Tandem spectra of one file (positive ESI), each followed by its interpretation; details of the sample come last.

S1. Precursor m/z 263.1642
* 79.0548 ... 31.3 "C6H7+ (loss of C10H16O3)"
* 81.0704 ... 27.2 "C6H9+ (loss of C10H14O3)"
* 93.0703 ... 29.4 "C7H9+ (loss of C9H14O3)"
* 95.0859 ... 27.1 "C7H11+ (loss of C9H12O3)"
* 107.0857 ... 42.8 "C8H11+ (loss of C8H12O3)"
* 119.0857 ... 35.3 "C9H11+ (loss of C7H12O3)"
* 121.1027 ... 23.5
* 135.0803 ... 28.9 "C9H11O+ (loss of C7H12O2)"
* 161.0960 ... 28.0 "C11H13O+ (loss of C5H10O2)"
* 199.1479 ... 68.8 "C15H19+ (loss of CH2O2 + H2O)"
* 207.1013 ... 40.9 "C12H15O3+ (loss of C4H8)"
* 217.1584 ... 36.7 "C15H21O+ (loss of CH2O2)"
* 245.1535 ... 68.9 "C16H21O2+ (loss of H2O)"
* 263.1639 ... 100.0 "C16H23O3+ (precursor)"
Result: Ion formula C16H23O3+; adduct and structure open. (p = 1.00). Retention time: 237 s.

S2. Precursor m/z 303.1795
* 81.0704 ... 25.1 "C6H9+"
* 83.0496 ... 17.8 "C5H7O+"
* 91.0547 ... 21.0 "C7H7+"
* 93.0703 ... 17.3 "C7H9+"
* 95.0859 ... 15.6 "C7H11+"
* 101.0600 ... 86.1 "C5H9O2+"
* 111.0443 ... 100.0 "C6H7O2+ (loss of C9H20O4)"
* 121.1012 ... 29.5 "C9H13+ (loss of C6H14O6)"
* 129.0546 ... 81.9 "C6H9O3+ (loss of C9H18O3)"
* 137.0596 ... 39.5 "C8H9O2+ (loss of C7H18O4)"
* 139.1116 ... 99.3 "C9H15O+ (loss of C6H12O5)"
* 147.0650 ... 57.8 "C6H11O4+ (loss of C9H16O2)"
* 157.1222 ... 55.8 "C9H17O2+ (loss of C6H10O4)"
* 267.1584 ... 19.6 "C15H23O4+ (loss of 2 H2O)"
Result: Ion formula C15H27O6+; adduct and structure open. (p = 1.00). Retention time: 239 s.

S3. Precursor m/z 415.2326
* 81.0704 ... 6.9 "C6H9+"
* 83.0860 ... 21.9 "C6H11+"
* 97.1015 ... 79.7 "C7H13+"
* 107.0858 ... 20.5 "C8H11+"
* 125.0961 ... 100.0 "C8H13O+"
* 126.0994 ... 9.9
* 135.0803 ... 8.8 "C9H11O+"
* 153.0908 ... 8.1 "C9H13O2+"
* 171.1013 ... 16.0 "C9H15O3+"
* 189.1119 ... 74.5 "C9H17O4+"
* 190.1153 ... 8.8
* 227.1274 ... 41.0 "C12H19O4+ (loss of C9H16O4)"
* 397.2216 ... 10.6 "C21H33O7+ (loss of H2O)"
* 415.2320 ... 50.6 "C21H35O8+ (precursor)"
Result: Ion formula C21H35O8+; adduct and structure open. (p = 0.94). Retention time: 239 s.

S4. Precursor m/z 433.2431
* 83.0859 ... 13.6 "C6H11+"
* 97.1014 ... 53.2 "C7H13+"
* 107.0857 ... 14.9 "C8H11+"
* 125.0960 ... 80.7 "C8H13O+"
* 171.1012 ... 17.5 "C9H15O3+"
* 189.1118 ... 88.6 "C9H17O4+"
* 190.1151 ... 9.7
* 227.1273 ... 99.9 "C12H19O4+"
* 228.1307 ... 15.1
* 245.1378 ... 100.0 "C12H21O5+ (loss of C9H16O4)"
* 246.1411 ... 16.6
* 397.2213 ... 15.8 "C21H33O7+ (loss of 2 H2O)"
* 415.2318 ... 31.4 "C21H35O8+ (loss of H2O)"
* 416.2352 ... 9.7
Result: Tentative composition C21H37O9+. Retention time: 239 s.

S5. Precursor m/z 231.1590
* 81.0704 ... 23.2 "C6H9+ (loss of C6H14O4)"
* 83.0860 ... 39.7 "C6H11+ (loss of C6H12O4)"
* 93.0703 ... 27.6 "C7H9+ (loss of C5H14O4)"
* 95.0859 ... 19.1 "C7H11+ (loss of C5H12O4)"
* 97.0651 ... 21.1 "C6H9O+ (loss of C6H14O3)"
* 107.0857 ... 21.4 "C8H11+ (loss of C4H12O4)"
* 109.1015 ... 12.8 "C8H13+ (loss of C4H10O4)"
* 111.0807 ... 19.1 "C7H11O+ (loss of C5H12O3)"
* 121.1013 ... 13.7 "C9H13+ (loss of C3H10O4)"
* 149.1324 ... 100.0 "C11H17+ (loss of CH6O4)"
* 150.1356 ... 15.0
* 159.1166 ... 20.1 "C12H15+ (loss of H8O4)"
* 167.1428 ... 51.4 "C11H19O+ (loss of CH2O2 + H2O)"
* 231.1583 ... 81.1 "C12H23O4+ (precursor)"
Result: [M+H]+ of Dodecanedioic acid (C12H22O4); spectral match. C(CCCCCCC(=O)O)CCCC(=O)O Shorthand FA 12:1;O2. The spectrum does not place double bonds or branches. Retention time: 240 s.

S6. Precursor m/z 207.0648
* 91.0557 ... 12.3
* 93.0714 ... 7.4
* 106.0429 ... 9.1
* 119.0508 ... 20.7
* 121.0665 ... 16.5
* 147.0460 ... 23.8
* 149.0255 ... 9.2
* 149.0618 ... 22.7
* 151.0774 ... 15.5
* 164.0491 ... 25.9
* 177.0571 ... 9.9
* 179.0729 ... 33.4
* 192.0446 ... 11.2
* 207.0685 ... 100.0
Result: Not annotated. Retention time: 241 s.

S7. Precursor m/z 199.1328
* 79.0547 ... 21.3 "C6H7+ (loss of C5H12O3)"
* 81.0704 ... 13.6 "C6H9+ (loss of C5H10O3)"
* 83.0860 ... 37.1 "C6H11+ (loss of C5H8O3)"
* 93.0702 ... 15.5 "C7H9+ (loss of C4H10O3)"
* 97.1015 ... 100.0 "C7H13+ (loss of C4H6O3)"
* 98.1048 ... 9.0
* 107.0857 ... 42.6 "C8H11+ (loss of C3H8O3)"
* 108.0891 ... 4.6
* 111.0806 ... 4.6 "C7H11O+ (loss of C4H8O2)"
* 125.0961 ... 67.2 "C8H13O+ (loss of C3H6O2)"
* 126.0994 ... 7.1
* 135.0803 ... 14.1 "C9H11O+ (loss of C2H8O2)"
* 153.0908 ... 4.7 "C9H13O2+ (loss of C2H6O)"
* 158.1537 ... 9.6
Result: Ion formula C11H19O3+; adduct and structure open. (p = 1.00). Retention time: 242 s.
Structure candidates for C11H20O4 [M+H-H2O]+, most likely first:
azelaic acid monoethyl ester, CCOC(=O)CCCCCCCC(=O)O 30%
not listed 70%

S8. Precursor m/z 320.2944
* 81.0704 ... 2.4 "C6H9+"
* 85.0288 ... 2.6
* 91.0546 ... 40.1 "C7H7+"
* 92.0581 ... 4.3
* 95.0858 ... 3.0 "C7H11+"
* 107.0857 ... 2.4 "C8H11+"
* 136.0755 ... 6.0 "C8H10NO+ (loss of C13H28)"
* 160.1118 ... 8.6 "C11H14N+ (loss of C10H24O)"
* 212.2370 ... 2.9 "C14H30N+ (loss of C7H8O)"
* 228.2318 ... 21.8 "C14H30NO+ (loss of C7H8)"
* 229.2350 ... 4.1
* 233.1307 ... 4.8
* 260.1776 ... 2.4
* 320.2941 ... 100.0 "C21H38NO+ (precursor)"
Result: Ion formula C21H38NO+; adduct and structure open. (p = 0.95). Retention time: 242 s.

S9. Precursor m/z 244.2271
* 81.0703 ... 4.1 "C6H9+ (loss of C8H21NO2)"
* 83.0860 ... 2.6
* 95.0858 ... 4.3 "C7H11+ (loss of C7H19NO2)"
* 97.1014 ... 5.2 "C7H13+ (loss of C7H17NO2)"
* 107.0857 ... 1.2
* 109.1013 ... 4.1 "C8H13+ (loss of C6H17NO2)"
* 123.1168 ... 2.2
* 125.0960 ... 5.3 "C8H13O+ (loss of C6H17NO)"
* 141.1271 ... 2.1
* 171.1013 ... 1.0
* 183.1740 ... 100.0 "C12H23O+ (loss of C2H7NO)"
* 184.1774 ... 15.9
* 189.1116 ... 4.7
* 244.2263 ... 10.5 "C14H30NO2+ (precursor)"
Result: Ion formula C14H30NO2+; adduct and structure open. (p = 0.99). Retention time: 242 s.

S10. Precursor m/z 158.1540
* 88.0761 ... 2.0 "C4H10NO+ (loss of C5H10)"
* 95.0858 ... 0.7
* 97.0653 ... 0.6
* 102.0916 ... 31.4 "C5H12NO+ (loss of C4H8)"
* 103.0948 ... 1.8
* 116.1070 ... 1.1
* 125.0026 ... 0.7
* 128.9507 ... 0.9
* 131.0853 ... 0.7
* 135.9452 ... 0.5
* 146.9609 ... 0.6
* 158.1538 ... 100.0 "C9H20NO+ (precursor)"
Result: C9H20NO+; most likely C9H19NO as [M+H]+. No structure assigned. (p = 0.94). Retention time: 243 s.

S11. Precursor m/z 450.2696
* 97.1015 ... 26.8 "C7H13+"
* 107.0858 ... 7.8 "C8H11+"
* 125.0961 ... 44.4 "C8H13O+"
* 171.1013 ... 11.3 "C9H15O3+"
* 189.1119 ... 46.8 "C9H17O4+"
* 227.1274 ... 100.0 "C12H19O4+"
* 228.1308 ... 15.0
* 245.1380 ... 45.6 "C12H21O5+"
* 328.1075 ... 14.7
* 370.1180 ... 9.1
* 397.2216 ... 20.2 "C21H33O7+ (loss of 2 H2O + NH3)"
* 410.0797 ... 10.9
* 415.2320 ... 58.5 "C21H35O8+ (loss of H2O + NH3)"
* 416.2352 ... 17.2
Result: Tentative composition C21H40NO9+. Retention time: 244 s.

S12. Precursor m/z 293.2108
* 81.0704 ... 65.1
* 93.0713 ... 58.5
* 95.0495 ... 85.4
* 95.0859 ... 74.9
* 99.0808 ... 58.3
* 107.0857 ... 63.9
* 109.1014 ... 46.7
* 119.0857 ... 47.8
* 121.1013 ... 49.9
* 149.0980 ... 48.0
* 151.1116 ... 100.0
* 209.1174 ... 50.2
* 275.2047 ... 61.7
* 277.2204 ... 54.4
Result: No annotation. Retention time: 245 s.

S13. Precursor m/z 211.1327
* 81.0340 ... 100.0 "C5H5O+ (loss of C7H14O2)"
* 81.0704 ... 43.3 "C6H9+ (loss of C6H10O3)"
* 83.0496 ... 35.6 "C5H7O+ (loss of C7H12O2)"
* 83.0860 ... 59.9 "C6H11+ (loss of C6H8O3)"
* 95.0495 ... 46.2 "C6H7O+ (loss of C6H12O2)"
* 95.0859 ... 34.5 "C7H11+ (loss of C5H8O3)"
* 119.0856 ... 32.7 "C9H11+ (loss of C3H8O3)"
* 133.1011 ... 39.0
* 147.1167 ... 32.7 "C11H15+ (loss of CH2O2 + H2O)"
* 149.0596 ... 55.2 "C9H9O2+ (loss of C3H10O)"
* 157.1010 ... 32.3 "C12H13+ (loss of 3 H2O)"
* 175.1141 ... 38.9
* 193.1221 ... 88.9 "C12H17O2+ (loss of H2O)"
* 211.1358 ... 47.8
Result: Ion formula C12H19O3+; adduct and structure open. (p = 1.00). Retention time: 246 s.

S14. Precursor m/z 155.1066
* 81.0340 ... 8.5 "C5H5O+ (loss of C4H10O)"
* 81.0704 ... 9.9 "C6H9+ (loss of C3H6O2)"
* 93.0703 ... 5.3 "C7H9+ (loss of C2H6O2)"
* 95.0495 ... 11.2 "C6H7O+ (loss of C3H8O)"
* 95.0859 ... 14.2 "C7H11+ (loss of C2H4O2)"
* 99.0444 ... 4.9 "C5H7O2+ (loss of C4H8)"
* 107.0858 ... 3.0
* 109.0651 ... 2.9
* 109.1014 ... 100.0 "C8H13+ (loss of CH2O2)"
* 110.1047 ... 11.0
* 113.9638 ... 4.7
* 119.0856 ... 2.7
* 137.0960 ... 12.3 "C9H13O+ (loss of H2O)"
* 155.1064 ... 4.0 "C9H15O2+ (precursor)"
Result: Ion formula C9H15O2+; adduct and structure open. (p = 1.00). Retention time: 246 s.

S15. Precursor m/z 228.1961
* 81.0704 ... 43.9 "C6H9+ (loss of C7H17NO2)"
* 83.0860 ... 45.9 "C6H11+ (loss of C7H15NO2)"
* 95.0859 ... 100.0 "C7H11+ (loss of C6H15NO2)"
* 97.1016 ... 29.0 "C7H13+ (loss of C6H13NO2)"
* 109.1014 ... 95.9 "C8H13+ (loss of C5H13NO2)"
* 111.0807 ... 16.4 "C7H11O+ (loss of C6H15NO)"
* 119.0856 ... 23.1 "C9H11+ (loss of C4H15NO2)"
* 133.1011 ... 23.7
* 142.1590 ... 25.5 "C9H20N+ (loss of C4H6O2)"
* 175.1480 ... 65.7 "C13H19+ (loss of 2 H2O + NH3)"
* 193.1223 ... 24.0
* 193.1585 ... 29.1 "C13H21O+ (loss of H2O + NH3)"
* 211.1325 ... 28.7
* 228.1970 ... 18.2 "C13H26NO2+ (precursor)"
Result: Ion formula C13H26NO2+; adduct and structure open. (p = 1.00). Retention time: 248 s.

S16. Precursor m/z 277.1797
* 79.0548 ... 51.1 "C6H7+ (loss of C11H18O3)"
* 81.0704 ... 50.2 "C6H9+ (loss of C11H16O3)"
* 91.0546 ... 54.2 "C7H7+ (loss of C10H18O3)"
* 93.0703 ... 53.1 "C7H9+ (loss of C10H16O3)"
* 95.0859 ... 53.3 "C7H11+ (loss of C10H14O3)"
* 105.0701 ... 51.2 "C8H9+ (loss of C9H16O3)"
* 107.0858 ... 76.5 "C8H11+ (loss of C9H14O3)"
* 117.0700 ... 34.1 "C9H9+ (loss of C8H16O3)"
* 121.1013 ... 60.1 "C9H13+ (loss of C8H12O3)"
* 135.0804 ... 38.1 "C9H11O+ (loss of C8H14O2)"
* 135.1168 ... 36.0 "C10H15+ (loss of C7H10O3)"
* 232.1461 ... 62.9
* 233.1323 ... 46.0
* 259.1688 ... 100.0 "C17H23O2+ (loss of H2O)"
Result: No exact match. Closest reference: 8-[3-oxo-2-[(E)-pent-2-enyl]cyclopenten-1-yl]octanoic acid, CCC=CCC1=C(CCCCCCCC(=O)O)CCC1=O ([M+H]+ 293.2111), shifted by -16.0313 (-CH4). That gives C17H24O3 ([M+H]+). The scaffold is a hypothesis. Retention time: 253 s.

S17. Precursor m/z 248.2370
* 81.0704 ... 0.8
* 91.0546 ... 45.9 "C7H7+ (loss of C10H23N)"
* 92.0579 ... 3.6
* 93.0702 ... 1.0
* 95.0858 ... 0.8
* 107.0857 ... 1.1
* 109.1014 ... 0.7
* 121.1012 ... 1.8
* 133.1010 ... 0.8
* 135.1165 ... 0.7
* 156.1745 ... 24.7 "C10H22N+ (loss of C7H8)"
* 157.1781 ... 3.1
* 231.1739 ... 0.6
* 248.2369 ... 100.0 "C17H30N+ (precursor)"
Result: Ion formula C17H30N+; adduct and structure open. (p = 1.00). Retention time: 254 s.

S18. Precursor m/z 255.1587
* 95.0859 ... 5.2 "C7H11+ (loss of C7H12O4)"
* 109.1014 ... 15.6 "C8H13+ (loss of C6H10O4)"
* 125.0960 ... 4.6 "C8H13O+ (loss of C6H10O3)"
* 135.0804 ... 3.6
* 137.0959 ... 6.4 "C9H13O+ (loss of C5H10O3)"
* 139.0752 ... 12.2 "C8H11O2+ (loss of C6H12O2)"
* 149.1324 ... 10.4 "C11H17+ (loss of C3H6O4)"
* 151.1480 ... 10.6 "C11H19+ (loss of C3H4O4)"
* 167.1428 ... 7.1 "C11H19O+ (loss of C3H4O3)"
* 191.1428 ... 4.5 "C13H19O+ (loss of CH2O2 + H2O)"
* 193.1586 ... 4.1 "C13H21O+ (loss of CH2O3)"
* 195.1377 ... 100.0 "C12H19O2+ (loss of C2H4O2)"
* 196.1411 ... 15.6
* 255.1583 ... 12.0 "C14H23O4+ (precursor)"
Result: Ion formula C14H23O4+; adduct and structure open. (p = 0.99). Retention time: 254 s.

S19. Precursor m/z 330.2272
* 81.0705 ... 20.6 "C6H9+"
* 95.0860 ... 22.1 "C7H11+"
* 107.0858 ... 21.1 "C8H11+"
* 121.1013 ... 19.8 "C9H13+"
* 170.1537 ... 26.8 "C10H20NO+ (loss of C7H12O4)"
* 213.1637 ... 22.2 "C16H21+ (loss of CH11NO5)"
* 231.1745 ... 15.0 "C16H23O+ (loss of CH9NO4)"
* 249.1846 ... 22.9 "C16H25O2+ (loss of CH7NO3)"
* 259.1690 ... 69.2 "C17H23O2+ (loss of H9NO3)"
* 260.1724 ... 15.6
* 270.2425 ... 31.4
* 277.1795 ... 100.0 "C17H25O3+ (loss of 2 H2O + NH3)"
* 278.1830 ... 23.6
* 295.1903 ... 17.2 "C17H27O4+ (loss of H2O + NH3)"
Result: Ion formula C17H32NO5+; adduct and structure open. (p = 0.92). Retention time: 255 s.

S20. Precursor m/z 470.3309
* 81.0704 ... 6.5 "C6H9+"
* 87.0445 ... 100.0 "C4H7O2+"
* 89.0601 ... 11.4 "C4H9O2+"
* 95.0859 ... 7.2 "C7H11+"
* 97.1016 ... 7.5 "C7H13+"
* 107.0858 ... 7.5 "C8H11+"
* 109.1027 ... 6.2
* 117.0911 ... 44.4 "C6H13O2+"
* 125.0962 ... 10.2 "C8H13O+"
* 133.0859 ... 8.1
* 157.1223 ... 8.2 "C9H17O2+"
* 175.1329 ... 17.3 "C9H19O3+"
* 233.1782 ... 5.9
* 447.3464 ... 5.8
Result: C22H48NO9+; most likely C22H44O9 as [M+NH4]+. No structure assigned. Likely class: Organooxygen compounds. (p = 0.92). Retention time: 257 s.

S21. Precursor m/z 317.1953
* 83.0496 ... 14.5 "C5H7O+"
* 91.0546 ... 21.3 "C7H7+"
* 95.0858 ... 9.1 "C7H11+"
* 97.0651 ... 10.7 "C6H9O+"
* 101.0600 ... 77.7 "C5H9O2+"
* 107.0857 ... 10.7 "C8H11+"
* 111.0442 ... 100.0 "C6H7O2+"
* 129.0546 ... 71.6 "C6H9O3+ (loss of C10H20O3)"
* 135.1167 ... 41.9 "C10H15+ (loss of C6H14O6)"
* 147.0650 ... 46.0 "C6H11O4+ (loss of C10H18O2)"
* 153.1272 ... 60.7 "C10H17O+ (loss of C6H12O5)"
* 171.1377 ... 37.5 "C10H19O2+ (loss of C6H10O4)"
* 226.2161 ... 14.7
* 281.1741 ... 15.4 "C16H25O4+ (loss of 2 H2O)"
Result: C16H29O6+; most likely C16H28O6 as [M+H]+. No structure assigned. (p = 0.97). Retention time: 257 s.

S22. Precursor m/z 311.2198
* 81.0704 ... 81.3 "C6H9+"
* 93.0702 ... 71.0 "C7H9+"
* 95.0859 ... 100.0 "C7H11+"
* 99.0808 ... 64.4 "C6H11O+"
* 107.0858 ... 65.3 "C8H11+"
* 109.1014 ... 89.6 "C8H13+"
* 119.0856 ... 56.9 "C9H11+ (loss of C9H20O4)"
* 121.1027 ... 59.6
* 133.1011 ... 47.8
* 151.1137 ... 48.1
* 155.1086 ... 47.2
* 275.2048 ... 64.9
* 277.1842 ... 47.8
* 293.2101 ... 84.7 "C18H29O3+ (loss of H2O)"
Result: Ion formula C18H31O4+; adduct and structure open. (p = 1.00). Retention time: 258 s.

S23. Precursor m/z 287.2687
* 81.0704 ... 2.5
* 88.0761 ... 5.5 "C4H10NO+ (loss of C12H25NO)"
* 95.0860 ... 2.2
* 99.0444 ... 3.4
* 101.0600 ... 1.4
* 109.1013 ... 2.0
* 113.0599 ... 3.3
* 121.1013 ... 1.3
* 123.1170 ... 1.6
* 226.2162 ... 100.0 "C14H28NO+ (loss of C2H7NO)"
* 227.2195 ... 19.3
* 270.2422 ... 13.0 "C16H32NO2+ (loss of NH3)"
* 271.2457 ... 3.0
* 287.2687 ... 24.3 "C16H35N2O2+ (precursor)"
Result: C16H35N2O2+; most likely C16H34N2O2 as [M+H]+. No structure assigned. (p = 0.96). Retention time: 258 s.

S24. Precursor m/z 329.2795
* 84.0813 ... 100.0 "C5H10N+"
* 85.0845 ... 6.6
* 95.0859 ... 1.2
* 129.1022 ... 3.2 "C6H13N2O+"
* 130.0862 ... 13.4 "C6H12NO2+ (loss of C12H25NO)"
* 131.0898 ... 1.0
* 147.1126 ... 7.3 "C6H15N2O2+ (loss of C12H22O)"
* 240.2318 ... 4.2
* 266.2473 ... 17.4 "C17H32NO+ (loss of CH5NO2)"
* 267.2505 ... 4.1
* 283.2737 ... 1.0
* 329.2793 ... 26.0 "C18H37N2O3+ (precursor)"
Result: C18H36N2O3, seen as [M+H]+. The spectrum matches Lauroyl Lysine, CCCCCCCCCCCC(=O)NCCCCC(N)C(=O)O (MSI level 2). Could also be Lys-C12:0. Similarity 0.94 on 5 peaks. Retention time: 259 s.

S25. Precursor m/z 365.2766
* 81.0705 ... 1.1
* 95.0858 ... 1.8
* 109.1013 ... 1.4
* 126.0526 ... 48.8 "C4H9NNaO2+"
* 127.0561 ... 2.6
* 240.2318 ... 28.4 "C15H30NO+ (loss of C4H8NNaO2)"
* 241.2353 ... 5.9
* 262.2137 ... 42.9 "C15H29NNaO+ (loss of C4H9NO2)"
* 263.2171 ... 7.9
* 307.2715 ... 53.8 "C17H36N2NaO+ (loss of C2H2O2)"
* 308.2747 ... 13.3
* 309.2777 ... 1.0
* 321.2866 ... 0.9
* 365.2770 ... 100.0 "C19H38N2NaO3+ (precursor)"
Result: [M+Na]+ of C19H38N2O3: Lauramidopropyl betaine, CCCCCCCCCCCC(=O)NCCC[N+](C)(C)CC(=O)[O-], or an isomer much like it. Likely class: Carboxylic acids and derivatives. (p = 0.92). Retention time: 259 s.
Structure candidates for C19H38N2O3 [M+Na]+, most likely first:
Lauramidopropyl betaine, CCCCCCCCCCCC(=O)NCCC[N+](C)(C)CC(=O)[O-] 92%
not listed 8%

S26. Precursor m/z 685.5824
* 89.0602 ... 1.0
* 183.1740 ... 1.0
* 240.2317 ... 100.0 "C15H30NO+"
* 241.2350 ... 17.5
* 343.2948 ... 12.7 "C19H39N2O3+"
* 344.2982 ... 2.9
Result: Ion formula C38H77N4O6+; adduct and structure open. (p = 0.97). Retention time: 259 s.
Structure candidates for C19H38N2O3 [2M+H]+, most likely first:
Lauramidopropyl betaine, CCCCCCCCCCCC(=O)NCCC[N+](C)(C)CC(=O)[O-] 30%
not listed 70%

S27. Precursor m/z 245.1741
* 81.0704 ... 46.0 "C6H9+ (loss of C7H16O4)"
* 83.0860 ... 53.1 "C6H11+ (loss of C7H14O4)"
* 95.0859 ... 36.9 "C7H11+ (loss of C6H14O4)"
* 97.1015 ... 68.8 "C7H13+ (loss of C6H12O4)"
* 107.0858 ... 46.6 "C8H11+ (loss of C5H14O4)"
* 121.1012 ... 27.9 "C9H13+ (loss of C4H12O4)"
* 124.0869 ... 21.8
* 125.0961 ... 54.0 "C8H13O+ (loss of C5H12O3)"
* 163.1479 ... 91.8 "C12H19+ (loss of CH6O4)"
* 173.1323 ... 38.1 "C13H17+ (loss of H8O4)"
* 181.1584 ... 50.0 "C12H21O+ (loss of CH2O2 + H2O)"
* 189.1118 ... 33.1
* 226.2163 ... 26.8
* 245.1744 ... 100.0 "C13H25O4+ (precursor)"
Result: C13H24O4, [M+H]+: Brassylic acid or an isomer (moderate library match). O=C(O)CCCCCCCCCCCC(=O)O Branching and double-bond position are not determined by this spectrum. Retention time: 260 s.

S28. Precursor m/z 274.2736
* 81.0704 ... 2.7 "C6H9+ (loss of C10H27NO2)"
* 83.0860 ... 11.1 "C6H11+ (loss of C10H25NO2)"
* 85.1016 ... 1.5 "C6H13+ (loss of C10H23NO2)"
* 95.0859 ... 3.1 "C7H11+ (loss of C9H25NO2)"
* 97.1015 ... 11.5 "C7H13+ (loss of C9H23NO2)"
* 98.0240 ... 1.7
* 109.1014 ... 2.5 "C8H13+ (loss of C8H23NO2)"
* 111.1170 ... 5.2 "C8H15+ (loss of C8H21NO2)"
* 113.0598 ... 2.5
* 174.0549 ... 1.8
* 238.2160 ... 2.5
* 256.2630 ... 8.5 "C16H34NO+ (loss of H2O)"
* 257.2659 ... 1.8
* 274.2735 ... 100.0 "C16H36NO2+ (precursor)"
Result: Ion formula C16H36NO2+; adduct and structure open. (p = 0.91). Retention time: 261 s.

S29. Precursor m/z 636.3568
* 87.0446 ... 17.7 "C4H7O2+"
* 89.0602 ... 73.3 "C4H9O2+"
* 97.1016 ... 30.9 "C7H13+"
* 123.0805 ... 32.7 "C8H11O+"
* 125.0961 ... 59.6 "C8H13O+"
* 133.0858 ... 44.9
* 189.1119 ... 67.8 "C9H17O4+"
* 227.1274 ... 100.0 "C12H19O4+"
* 228.1311 ... 17.3
* 245.1379 ... 26.8 "C12H21O5+"
* 397.2218 ... 27.6 "C21H33O7+"
* 413.2164 ... 46.8 "C21H33O8+"
* 415.2318 ... 47.3 "C21H35O8+"
* 583.3105 ... 31.7 "C30H47O11+ (loss of 2 H2O + NH3)"
Result: C30H54NO13+; most likely C30H50O13 as [M+NH4]+. No structure assigned. (p = 0.95). Retention time: 262 s.

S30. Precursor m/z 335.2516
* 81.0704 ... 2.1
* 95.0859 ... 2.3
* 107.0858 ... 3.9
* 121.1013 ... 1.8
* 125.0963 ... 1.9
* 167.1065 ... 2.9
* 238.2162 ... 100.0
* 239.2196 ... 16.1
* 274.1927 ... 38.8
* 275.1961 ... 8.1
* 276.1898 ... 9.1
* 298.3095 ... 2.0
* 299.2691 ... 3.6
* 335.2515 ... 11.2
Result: No confident match or formula. Retention time: 262 s.

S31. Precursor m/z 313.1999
* 81.0704 ... 18.4 "C6H9+"
* 83.0860 ... 51.6 "C6H11+"
* 93.0703 ... 12.5 "C7H9+"
* 95.0859 ... 15.4 "C7H11+"
* 97.1015 ... 74.6 "C7H13+"
* 100.0760 ... 12.8
* 107.0858 ... 24.7 "C8H11+"
* 111.0806 ... 21.4 "C7H11O+"
* 125.0961 ... 100.0 "C8H13O+ (loss of C9H16O4)"
* 143.1065 ... 13.0 "C8H15O2+ (loss of C9H14O3)"
* 149.0596 ... 14.4 "C9H9O2+ (loss of C8H20O3)"
* 153.0908 ... 12.5 "C9H13O2+ (loss of C8H16O3)"
* 175.0964 ... 28.0 "C8H15O4+ (loss of C9H14O)"
* 189.1119 ... 85.0 "C9H17O4+ (loss of C8H12O)"
Result: Tentative composition C17H29O5+. (p = 0.88). Retention time: 267 s.

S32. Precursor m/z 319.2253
* 91.0546 ... 27.3 "C7H7+"
* 109.1014 ... 32.5 "C8H13+"
* 123.1168 ... 31.9 "C9H15+ (loss of C11H16O3)"
* 133.1011 ... 14.9
* 147.1166 ... 24.0 "C11H15+ (loss of C9H16O3)"
* 151.1115 ... 26.1 "C10H15O+ (loss of C10H16O2)"
* 193.1221 ... 19.3 "C12H17O2+ (loss of C8H14O)"
* 199.1479 ... 17.6 "C15H19+ (loss of C5H12O3)"
* 255.2102 ... 67.8 "C19H27+ (loss of CH2O2 + H2O)"
* 256.2137 ... 17.4
* 273.2207 ... 100.0 "C19H29O+ (loss of CH2O2)"
* 274.2240 ... 29.2
* 301.2155 ... 45.5 "C20H29O2+ (loss of H2O)"
* 319.2253 ... 48.9 "C20H31O3+ (precursor)"
Result: Ion formula C20H31O3+; adduct and structure open. (p = 1.00). Retention time: 268 s.

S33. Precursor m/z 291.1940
* 79.0547 ... 20.1 "C6H7+"
* 81.0704 ... 14.5 "C6H9+"
* 93.0703 ... 29.5 "C7H9+ (loss of C11H18O3)"
* 95.0859 ... 14.8 "C7H11+ (loss of C11H16O3)"
* 107.0858 ... 16.2 "C8H11+ (loss of C10H16O3)"
* 121.1012 ... 25.0 "C9H13+ (loss of C9H14O3)"
* 133.1011 ... 11.4
* 135.1168 ... 15.6 "C10H15+ (loss of C8H12O3)"
* 145.1011 ... 10.9 "C11H13+ (loss of C7H14O3)"
* 147.1166 ... 9.2 "C11H15+ (loss of C7H12O3)"
* 149.0960 ... 13.8 "C10H13O+ (loss of C8H14O2)"
* 255.1739 ... 11.0 "C18H23O+ (loss of 2 H2O)"
* 273.1846 ... 31.4 "C18H25O2+ (loss of H2O)"
* 291.1949 ... 100.0 "C18H27O3+ (precursor)"
Result: Ion formula C18H27O3+; adduct and structure open. (p = 1.00). Retention time: 270 s.

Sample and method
Source given for the study: environmental samples
MS platform: Q Exactive
Study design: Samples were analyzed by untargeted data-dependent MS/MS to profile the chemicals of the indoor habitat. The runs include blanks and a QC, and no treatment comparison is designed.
Extract: 50% ethanol swab
Material: surface swab
Setting: roommates apartment
Title: MS Human Habitat Group 4
